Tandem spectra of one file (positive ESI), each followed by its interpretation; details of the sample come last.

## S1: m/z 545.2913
84.0437|4
84.0790|4
86.0961|3
119.0810|25 C4H11N2O2+
130.0450|2
140.0690|9
147.0768|3
155.1178|3
167.0829|4
169.0602|3
171.1145|4
181.0978|4 C9H13N2O2+
185.0891|3
195.0759|8 C9H11N2O3+
199.1061|4
202.1184|7 C8H16N3O3+
212.1032|2
213.0848|4
215.1388|100 C10H19N2O3+
216.1413|13
230.1118|54 C9H16N3O4+
231.1168|6
244.1285|6 C10H18N3O4+
272.1598|4
296.1305|3
298.1811|13 C19H24NO2+
314.1349|3
316.1418|2
316.1864|41 C14H26N3O5+
317.1875|6
331.1602|56 C13H23N4O6+
332.1596|6
446.7281|4
527.2821|22 C23H39N6O8+ (H2O lost)
528.2784|7
529.2705|3
Annotation?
Ion C23H41N6O9+, likely [M+H]+ of C23H40N6O9; structure open. Confidence 0.97. RT 56 s.
Ranked candidates for C23H40N6O9 [M+H]+: 0.22 CC(C)C(NC(=O)C1CCCN1C(=O)C(NC(=O)C(CCC(N)=O)NC(=O)C(N)C(C)O)C(C)O)C(=O)O (in silico); 0.78 other

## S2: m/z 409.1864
115.0531|4 C9H7+
117.0571|3
118.0645|10 C8H8N+
130.0638|2
132.0810|5 C9H10N+
142.0639|3
143.0724|6
144.0800|10 C10H10N+
146.0599|33 C9H8NO+
147.0626|4
159.0919|7 C10H11N2+
170.0602|4 C11H8NO+
188.0703|100 C11H10NO2+
189.0737|10
205.0966|48 C11H13N2O2+
206.1003|6
What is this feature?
Ion formula C22H25N4O4+; adduct and structure open. Confidence 0.99. RT 51 s.
Ranked candidates for C11H12N2O2 [2M+H]+: 0.30 Tryptophan, NC(Cc1c[nH]c2ccccc12)C(=O)O; 0.70 other

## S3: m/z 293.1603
81.0441|3
82.0524|3
83.0600|15 C4H7N2+
84.0799|4 C5H10N+
86.0965|16 C5H12N+
95.0602|21 C5H7N2+
108.0808|3
109.0642|6 C7H9O+
110.0690|5
110.0958|4 C7H12N+
120.0550|4 C6H6N3+
120.0791|4 C8H10N+
122.0708|5 C6H8N3+
124.0857|15 C6H10N3+
125.1043|5
126.1130|4
134.0704|17 C7H8N3+
136.0859|15 C7H10N3+
137.1062|16 C8H13N2+
138.1028|3
139.1226|19 C8H15N2+
140.1277|3
149.0828|5 C7H9N4+
163.1219|5 C10H15N2+
202.1345|5 C12H16N3+ (C2H5NO3 lost)
204.1503|3
219.1600|89 C12H19N4+ (C2H2O3 lost)
220.1621|12
221.1760|28 C12H21N4+ (C2O3 lost)
231.1589|3
247.1562|56 C13H19N4O+ (CH2O2 lost)
248.1586|9
265.1649|17 C13H21N4O2+ (CO lost)
266.1643|3
275.1497|15 C14H19N4O2+ (H2O lost)
293.1600|100 C14H21N4O3+ precursor
Annotation?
Ion formula C14H21N4O3+; adduct and structure open. Confidence 0.99. RT 50 s.
Ranked candidates for C14H20N4O3 [M+H]+: 0.10 CC(C)CC1NC=CN(C(Cc2cnc[nH]2)C(=O)O)C1=O (in silico); 0.90 other

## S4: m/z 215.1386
76.0431|6
83.0512|7
84.0423|12
84.0812|16 C5H10N+
85.0634|5 C5H9O+
86.0964|31 C5H12N+
97.0708|5
101.0707|9 C4H9N2O+
102.0585|5
105.0715|5
108.0870|5
110.0732|7
113.0721|8 C5H9N2O+
116.0593|6
120.0784|6
126.1258|12 C8H16N+ (C2H3NO3 lost)
128.0136|4
129.1013|13 C6H13N2O+ (C4H6O2 lost)
130.0518|11
136.0787|4
141.0653|10 C6H9N2O2+ (C4H10O lost)
141.1025|54 C7H13N2O+ (C3H6O2 lost)
141.1367|10 C8H17N2+ (C2H2O3 lost)
142.1056|5
142.1248|5
143.1140|8
157.1322|6 C8H17N2O+ (C2H2O2 lost)
169.1329|100 C9H17N2O+ (CH2O2 lost)
170.1462|4
172.0652|5
172.1181|4
185.1285|7 C9H17N2O2+ (CH2O lost)
187.1430|38 C9H19N2O2+ (CO lost)
197.1268|74 C10H17N2O2+ (H2O lost)
198.1301|13
215.1378|83 C10H19N2O3+ precursor
Annotation?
Ion C10H19N2O3+, likely [M+H]+ of C10H18N2O3; structure open. Confidence 0.91. RT 44 s.
Ranked candidates for C10H18N2O3 [M+H]+: 0.21 CC(C)CC1NC(=O)C(C(C)O)NC1=O; 0.07 3-butan-2-yl-6-(1-hydroxyethyl)piperazine-2,5-dione, CCC(C)C1NC(=O)C(C(C)O)NC1=O (in silico); 0.03 CCC(C)C1NC(=O)C(CCO)NC1=O (in silico); 0.69 other

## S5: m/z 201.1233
83.0611|2 C4H7N2+
85.0398|1
86.0961|40 C5H12N+
87.0545|2 C3H7N2O+
87.0974|2
97.0641|2 C6H9O+
98.0980|3
110.0685|2
111.0671|1
114.0365|1
114.0891|3
115.0472|2
120.0804|2
126.0938|4
127.0533|2
128.1076|13 C7H14NO+ (C2H3NO2 lost)
138.0871|2
139.0452|2
141.1016|3 C7H13N2O+ (C2H4O2 lost)
142.0884|1
142.1119|1
152.0690|2 C8H10NO2+ (CH7NO lost)
153.1014|12 C8H13N2O+ (CH4O2 lost)
155.1174|5 C8H15N2O+ (CH2O2 lost)
156.1035|4
170.1159|2
171.0526|2
172.1100|2
173.1277|43 C8H17N2O2+ (CO lost)
174.1328|3
175.0456|1
179.7968|2
183.1134|10 C9H15N2O2+ (H2O lost)
184.1125|2
188.0694|2
201.1226|100 C9H17N2O3+ precursor
Annotation?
Ion C9H17N2O3+, likely [M+H]+ of C9H16N2O3; structure open. Class: Carboxylic acids and derivatives. Confidence 0.94. RT 38 s.
Ranked candidates for C9H16N2O3 [M+H]+: 0.30 CC(C)CC1N=C(O)C(CO)N=C1O; 0.26 Cyclo-(Ile-Ser), CCC(C)C1NC(=O)C(CO)NC1=O; 0.44 other

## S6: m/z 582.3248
84.0441|2 C4H6NO+
84.0807|10 C5H10N+
129.0655|4 C5H9N2O2+
129.1020|43 C6H13N2O+
130.1043|3
195.0766|2
195.1139|1
212.1041|1
215.1395|12 C10H19N2O3+
216.1423|1
223.0729|1
239.1499|1
240.0983|1
240.1353|7
343.2358|2
351.1685|2 C16H23N4O5+
368.1931|5 C16H26N5O5+
369.1958|1
465.2447|2
564.3173|1
582.3250|100 C26H44N7O8+ precursor
Identity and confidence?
Ion C26H44N7O8+, likely [M+H]+ of C26H43N7O8; structure open. Confidence 0.99. RT 40 s.

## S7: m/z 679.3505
110.0706|21 C5H8N3+
111.0716|1
123.0551|1 C6H7N2O+
130.0504|1 C5H8NO3+
138.0642|1
141.0691|1 C11H9+
147.0747|4
155.0922|17 C6H11N4O+
156.0955|1
176.0791|2
186.0878|2 C7H12N3O3+
221.1002|2
227.1027|1
244.1290|11
245.1328|1
248.1145|3
249.0976|8
250.1048|1
253.1630|1
260.1131|3
266.1242|16
267.1257|2
282.1528|1
287.1259|2
288.1085|7
305.1348|7
306.1235|1
323.1452|9
324.1506|2
373.1962|2
408.2362|4
436.2290|16
437.2314|3
542.2926|1
662.3309|1 C29H44N9O9+ (NH3 lost)
679.3510|100 C29H47N10O9+ precursor
Annotation?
Ion C29H47N10O9+, likely [M+H]+ of C29H46N10O9; structure open. Confidence 0.99. RT 46 s.
Ranked candidates for C29H46N10O9 [M+H]+: 0.19 CC(C)CC(NC(=O)CNC(=O)C(CCC(N)=O)NC(=O)C(N)Cc1cnc[nH]1)C(=O)N1CCCC1C(=O)NC(CCC(N)=O)C(=O)O; 0.05 CCC(C)C(NC(=O)CNC(=O)C(CCC(N)=O)NC(=O)C(N)Cc1cnc[nH]1)C(=O)N1CCCC1C(=O)NC(CCC(N)=O)C(=O)O (in silico); 0.76 other

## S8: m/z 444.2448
86.0958|6 C5H12N+
130.0496|4
147.0756|8 C5H11N2O3+
173.1279|7 C8H17N2O2+
185.1642|5 C10H21N2O+
201.1234|2
213.1592|2
227.1029|2
230.1134|54 C9H16N3O4+
231.1161|7
244.1289|100 C10H18N3O4+
245.1318|11
442.2665|2
Which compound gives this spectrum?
Ion C19H34N5O7+, likely [M+H]+ of C19H33N5O7; structure open. Confidence 0.97. RT 49 s.
Ranked candidates for C19H33N5O7 [M+H]+: 0.09 CCC(C)C(NC(=O)C(N)CO)C(=O)N1CCCC1C(=O)NC(CCC(N)=O)C(=O)O (in silico); 0.06 CC(C)CC(NC(=O)C(N)CO)C(=O)N1CCCC1C(=O)NC(CCC(N)=O)C(=O)O (in silico); 0.85 other

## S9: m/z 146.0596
91.0539|11 C7H7+ (C2HNO lost)
99.0422|2
117.0563|7
118.0651|84 C8H8N+ (CO lost)
119.0648|4
144.0758|4
146.0597|100 C9H8NO+ precursor
Which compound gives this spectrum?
Ion formula C9H8NO+; adduct and structure open. Possibly formed in the source. Confidence 1.00. RT 51 s.

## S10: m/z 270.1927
84.0455|1
84.0794|1
85.0394|2
86.0963|6 C5H12N+
98.0595|19 C5H8NO+
110.0600|2
113.1059|3 C6H13N2+
138.1273|6 C9H16N+
141.1021|8 C7H13N2O+
154.1099|1
166.1218|7 C10H16NO+
167.1254|1
183.1503|30 C10H19N2O+ (C2H5N3O lost)
184.1505|2
185.0974|1
211.1442|45 C11H19N2O2+ (CH5N3 lost)
212.1475|6
253.1678|4 C12H21N4O2+ (NH3 lost)
254.1671|2
270.1925|100 C12H24N5O2+ precursor
Annotation?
Ion C12H24N5O2+, likely [M+H]+ of C12H23N5O2; structure open. Class: Carboxylic acids and derivatives. Confidence 0.97. RT 38 s.
Ranked candidates for C12H23N5O2 [M+H]+: 0.44 cyclo(L-Leu-Arg), CC(C)CC1NC(=O)C(CCCNC(=N)N)NC1=O; 0.07 CCC(C)C1NC(=O)C(CCCNC(=N)N)NC1=O (in silico); 0.49 other

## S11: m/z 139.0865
94.0649|1
96.0672|2
108.0674|2
109.0761|10 C6H9N2+ (CH2O lost)
110.0852|1
121.0758|28 C7H9N2+ (H2O lost)
122.0800|2
139.0865|100 C7H11N2O+ precursor
Which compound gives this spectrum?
Ion C7H11N2O+, likely [M+H]+ of C7H10N2O; structure open. Confidence 0.93. RT 42 s.
Ranked candidates for C7H10N2O [M+H]+: 0.24 2-(3-methylpyrazin-2-yl)ethanol, Cc1nccnc1CCO; 0.21 2-(6-methylpyrazin-2-yl)ethanol, Cc1cncc(CCO)n1; 0.05 2-(5-methylpyrazin-2-yl)ethanol, Cc1cnc(CCO)cn1; 0.03 3-(2-methyl-1H-imidazol-5-yl)prop-2-en-1-ol, Cc1ncc(C=CCO)[nH]1; 0.47 other

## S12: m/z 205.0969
115.0536|4 C9H7+ (C2H6N2O2 lost)
117.0579|3
118.0646|14 C8H8N+ (C3H5NO2 lost)
130.0648|3 C9H8N+ (C2H5NO2 lost)
132.0803|6 C9H10N+ (C2H3NO2 lost)
142.0649|4 C10H8N+ (CH5NO2 lost)
143.0723|7
144.0799|10 C10H10N+ (CH3NO2 lost)
146.0596|32 C9H8NO+ (C2H5NO lost)
147.0629|3
159.0914|8 C10H11N2+ (CH2O2 lost)
170.0596|4 C11H8NO+ (H2O + NH3 lost)
188.0703|100 C11H10NO2+ (NH3 lost)
189.0738|11
205.0966|5 C11H13N2O2+ precursor
What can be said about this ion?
Tryptophan, C11H12N2O2, [M+H]+, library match (level 2). SMILES NC(Cc1c[nH]c2ccccc12)C(=O)O The isomer O=C(O)CNCc1c[nH]c2ccccc12 fits about as well. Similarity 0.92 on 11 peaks. RT 47 s.

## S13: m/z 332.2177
84.0440|3
84.0811|5 C5H10N+
86.0961|100 C5H12N+
102.0556|3
110.0657|3
115.0852|2
120.0666|3
128.1064|6 C7H14NO+
140.0876|2
147.1149|4
156.1431|3
159.0925|4
169.0984|3
175.0838|3
185.1646|93 C10H21N2O+
186.1259|3
186.1697|4
190.1167|2
199.1815|34 C11H23N2O+
200.1815|3
201.1202|5
207.1190|3
211.1138|4
213.1598|51 C11H21N2O2+
214.1586|3
215.1397|5 C10H19N2O3+
219.1326|19 C9H19N2O4+
227.1735|9 C12H23N2O2+
233.1488|7 C10H21N2O4+ (C5H9NO lost)
245.1594|3
294.1585|3
300.1303|2
302.0970|3
313.1643|3
314.2055|5 C15H28N3O4+ (H2O lost)
332.2134|3 C15H30N3O5+ precursor
What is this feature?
Ion C15H30N3O5+, likely [M+H]+ of C15H29N3O5; structure open. Confidence 0.96. RT 43 s.
Ranked candidates for C15H29N3O5 [M+H]+: 0.09 Leu-Val-Thr, CC(C)CC(N)C(=O)NC(C(=O)NC(C(=O)O)C(C)O)C(C)C; 0.05 Val-Leu-Thr, CC(C)CC(NC(=O)C(N)C(C)C)C(=O)NC(C(=O)O)C(C)O; 0.04 Ile-Val-Thr, CCC(C)C(N)C(=O)NC(C(=O)NC(C(=O)O)C(C)O)C(C)C; 0.82 other

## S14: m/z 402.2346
86.0964|60 C5H12N+
87.0542|8 C3H7N2O+
87.0985|7
110.0703|5 C5H8N3+
118.0659|11 C8H8N+
129.1023|37 C6H13N2O+
132.0812|6 C9H10N+
133.0602|100 C4H9N2O3+
134.0643|8
142.0667|4
143.1175|8 C7H15N2O+
146.0606|9 C9H8NO+
157.0966|14 C7H13N2O2+
158.0975|9 C11H12N+
159.0899|5 C10H11N2+
171.1125|62 C8H15N2O2+
188.0713|46 C11H10NO2+
189.0749|15
197.1266|5
205.0972|12 C11H13N2O2+
206.1041|8 C9H12N5O+
215.1037|5 C9H15N2O4+
225.1620|15
232.1285|62 C9H18N3O4+
242.1847|10 C12H24N3O2+
270.1805|47 C13H24N3O3+
271.1372|5 C11H19N4O4+
271.1808|7
289.1499|45 C11H21N4O5+
290.1565|6 C13H24NO6+
384.2220|4 C17H30N5O5+ (H2O lost)
385.2064|19 C17H29N4O6+ (NH3 lost)
386.2129|5
399.2347|4
400.2391|38
402.2334|50 C17H32N5O6+ precursor
Best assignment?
Ion C17H32N5O6+, likely [M+H]+ of C17H31N5O6; structure open. Class: Polypeptides. Confidence 0.98. RT 52 s.
Ranked candidates for C17H31N5O6 [M+H]+: 0.07 CCC(C)C(N)C(=O)NCC(=O)NC(C(=O)NC(CC(N)=O)C(=O)O)C(C)C (in silico); 0.05 CC(C)CC(N)C(=O)NCC(=O)NC(C(=O)NC(CC(N)=O)C(=O)O)C(C)C (in silico); 0.88 other

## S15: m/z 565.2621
136.0755|19 C8H10NO+
137.0782|3
147.0756|4
157.0971|11 C7H13N2O2+
167.0810|2
185.0914|11 C8H13N2O3+
207.1129|6 C11H15N2O2+
224.1069|3
234.1079|4
235.1087|6
313.1506|4
331.1608|100 C13H23N4O6+
332.1620|18
333.1644|3
446.7337|2
476.2074|2
480.2507|2
494.2272|3
565.2637|5 C25H37N6O9+ precursor
Annotation?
Ion C25H37N6O9+, likely [M+H]+ of C25H36N6O9; structure open. Class: Polypeptides. Confidence 0.99. RT 60 s.
Ranked candidates for C25H36N6O9 [M+H]+: 0.10 CC(N)C(=O)NC(Cc1ccc(O)cc1)C(=O)N1CCCC1C(=O)NC(CO)C(=O)NCC(=O)NC(C)C(=O)O (in silico); 0.03 CC(NC(=O)CNC(=O)C(CO)NC(=O)C1CCCN1C(=O)C(C)NC(=O)C(N)Cc1ccc(O)cc1)C(=O)O (in silico); 0.87 other

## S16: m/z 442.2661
86.0966|12 C5H12N+
130.0511|3
133.0622|3
147.0762|7 C5H11N2O3+
173.1277|3
185.1649|5 C10H21N2O+
213.0873|5 C9H13N2O4+
213.1587|5 C11H21N2O2+
230.1135|100 C9H16N3O4+
231.1179|8
244.1293|40 C10H18N3O4+
245.1314|4
329.1839|3
Best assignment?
Ion C20H36N5O6+, likely [M+H]+ of C20H35N5O6; structure open. Confidence 0.98. RT 41 s.
Ranked candidates for C20H35N5O6 [M+H]+: 0.08 CCC(C)C(N)C(=O)NC(C(=O)N1CCCC1C(=O)NC(CC(N)=O)C(=O)O)C(C)C (in silico); 0.04 CC(C)CC(N)C(=O)NC(C(=O)N1CCCC1C(=O)NC(CC(N)=O)C(=O)O)C(C)C (in silico); 0.88 other

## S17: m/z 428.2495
86.0955|6 C5H12N+
118.0641|3
130.0503|6 C5H8NO3+
143.0739|2
144.0803|4
146.0597|11 C9H8NO+
147.0760|12 C5H11N2O3+
157.1338|4
159.0908|2
188.0709|30 C11H10NO2+
205.0969|10 C11H13N2O2+
244.1293|100 C10H18N3O4+
245.1320|10
428.2475|2 C19H34N5O6+ precursor
Best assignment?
Ion C19H34N5O6+, likely [M+H]+ of C19H33N5O6; structure open. Class: Polypeptides. Confidence 0.97. RT 50 s.
Ranked candidates for C19H33N5O6 [M+H]+: 0.13 CC(C)CC(NC(=O)C(C)N)C(=O)N1CCCC1C(=O)NC(CCC(N)=O)C(=O)O (in silico); 0.08 CCC(C)C(NC(=O)C(C)N)C(=O)N1CCCC1C(=O)NC(CCC(N)=O)C(=O)O (in silico); 0.79 other

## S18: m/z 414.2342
86.0960|5 C5H12N+
130.0493|7 C5H8NO3+
143.1164|7
147.0770|11 C5H11N2O3+
171.1139|2
188.0699|5 C11H10NO2+
205.0960|2
227.1011|3
244.1286|100 C10H18N3O4+
245.1314|11
What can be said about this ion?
Ion C18H32N5O6+, likely [M+H]+ of C18H31N5O6; structure open. Confidence 0.99. RT 52 s.
Ranked candidates for C18H31N5O6 [M+H]+: 0.11 CCC(C)C(NC(=O)CN)C(=O)N1CCCC1C(=O)NC(CCC(N)=O)C(=O)O (in silico); 0.05 CC(C)CC(NC(=O)CN)C(=O)N1CCCC1C(=O)NC(CCC(N)=O)C(=O)O (in silico); 0.84 other

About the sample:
Species named by the depositors: Escherichia coli
Acquired on: maXis 4G
Run details: material: culture supernatant; medium: tryptic soy broth; extract: solid-phase extraction, methanol eluate
Dataset: AMG Bloom Attack
Tags: bacteria, cultures, bloom
